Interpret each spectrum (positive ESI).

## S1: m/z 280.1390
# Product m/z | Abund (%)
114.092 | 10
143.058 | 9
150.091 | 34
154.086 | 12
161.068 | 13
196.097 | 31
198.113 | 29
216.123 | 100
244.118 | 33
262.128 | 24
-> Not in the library, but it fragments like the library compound (CC(C)(C)C(N)C(=O)OCC(=O)C(O)C(O)C(O)CO) offset by -14.0157 = -CH2. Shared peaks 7, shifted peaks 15. Ion C11H22NO7+, neutral C11H21NO7. The scaffold is a hypothesis. tR 19 s.
Peaks: m/z 262.128 C11H20NO6+ loss of H2O | m/z 244.118 C11H18NO5+ loss of 2 H2O | m/z 216.123 C10H18NO4+ loss of CH2O2 + H2O | m/z 198.113 C10H16NO3+ loss of CH6O4 | m/z 196.097 C10H14NO3+ loss of CH8O4 | m/z 154.086 C8H12NO2+ | m/z 150.091 C9H12NO+ | m/z 114.092 C6H12NO+

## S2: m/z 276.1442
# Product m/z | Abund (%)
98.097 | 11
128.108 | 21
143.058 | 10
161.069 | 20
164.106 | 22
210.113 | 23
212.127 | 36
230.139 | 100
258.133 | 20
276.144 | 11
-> Ion formula C12H22NO6+; adduct and structure open. Likely class: Carboxylic acids and derivatives. tR 20 s.
Ranked candidates for C12H23NO7 [M+H-H2O]+: CC(C)CC(NCC(=O)C(O)C(O)C(O)CO)C(=O)O 0.18 | CC(C)CC(NC(C=O)C(O)C(O)C(O)CO)C(=O)O 0.16 | other 0.66
Peaks: m/z 276.144 C12H22NO6+ precursor | m/z 258.133 C12H20NO5+ loss of H2O | m/z 230.139 C11H20NO4+ loss of CH2O2 | m/z 210.113 C11H16NO3+ loss of CH6O3 | m/z 164.106 C10H14NO+ | m/z 128.108 C7H14NO+ | m/z 98.097 C6H12N+

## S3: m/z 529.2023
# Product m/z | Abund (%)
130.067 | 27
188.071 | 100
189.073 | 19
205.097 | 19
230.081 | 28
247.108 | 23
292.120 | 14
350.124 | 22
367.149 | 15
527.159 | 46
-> C23H33N2O12+; most likely C23H32N2O12 as [M+H]+. No structure assigned. tR 25 s.
Peaks: m/z 367.149 C17H23N2O7+ | m/z 350.124 C17H20NO7+ | m/z 247.108 C13H15N2O3+ | m/z 230.081 C13H12NO3+ | m/z 205.097 C11H13N2O2+ | m/z 188.071 C11H10NO2+

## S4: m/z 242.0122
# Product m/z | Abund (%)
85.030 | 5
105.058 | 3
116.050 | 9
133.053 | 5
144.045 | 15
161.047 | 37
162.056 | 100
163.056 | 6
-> C9H8NO5S+; most likely C9H7NO5S as [M+H]+. No structure assigned. tR 96 s.
Ranked candidates for C9H7NO5S [M+H]+: (2-oxo-1H-quinolin-8-yl) hydrogen sulfate, O=c1ccc2cccc(OS(=O)(=O)O)c2[nH]1 0.24 | (8-hydroxyquinolin-5-yl) hydrogen sulfate, O=S(=O)(O)Oc1ccc(O)c2ncccc12 0.10 | 2,8-Quinolinediol 2-sulfate, O=S(=O)(O)Oc1ccc2cccc(O)c2n1 0.03 | other 0.63
Peaks: m/z 162.056 C9H8NO2+ loss of SO3 | m/z 161.047 C9H7NO2+• | m/z 144.045 C9H6NO+ loss of H2O4S | m/z 116.050 C8H6N+

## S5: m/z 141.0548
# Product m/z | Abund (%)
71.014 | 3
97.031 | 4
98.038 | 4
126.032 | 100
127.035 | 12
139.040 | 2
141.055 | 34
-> C7H9O3+; most likely C7H8O3 as [M+H]+. No structure assigned. Likely class: Pyrans. tR 125 s.
Ranked candidates for C7H8O3 [M+H]+: Ethyl maltol, CCc1occc(=O)c1O 0.38 | 3-Methoxy-2-methyl-4H-pyran-4-one, COc1c(C)occc1=O 0.14 | 3-ethyl-5-hydroxypyran-4-one, CCc1cocc(O)c1=O 0.10 | other 0.38
Peaks: m/z 141.055 C7H9O3+ precursor | m/z 126.032 C6H6O3+•

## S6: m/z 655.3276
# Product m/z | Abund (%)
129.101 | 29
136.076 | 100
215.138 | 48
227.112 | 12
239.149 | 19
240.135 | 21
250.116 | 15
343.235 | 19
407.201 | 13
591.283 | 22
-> C34H40FN10O3+ fits the precursor and fragments; [M+H]+ of C34H39FN10O3. Structure not assigned. tR 222 s.
Peaks: m/z 591.283 C33H35N8O3+ loss of CH5FN2 | m/z 240.135 C11H18N3O3+ | m/z 136.076 C8H10NO+

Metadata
Source given for the study: food metagenome
Acquired on: maXis
Run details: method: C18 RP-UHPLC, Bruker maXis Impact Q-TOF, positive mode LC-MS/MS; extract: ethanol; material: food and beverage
Title: Global Foodomics dataset 3500
Accession: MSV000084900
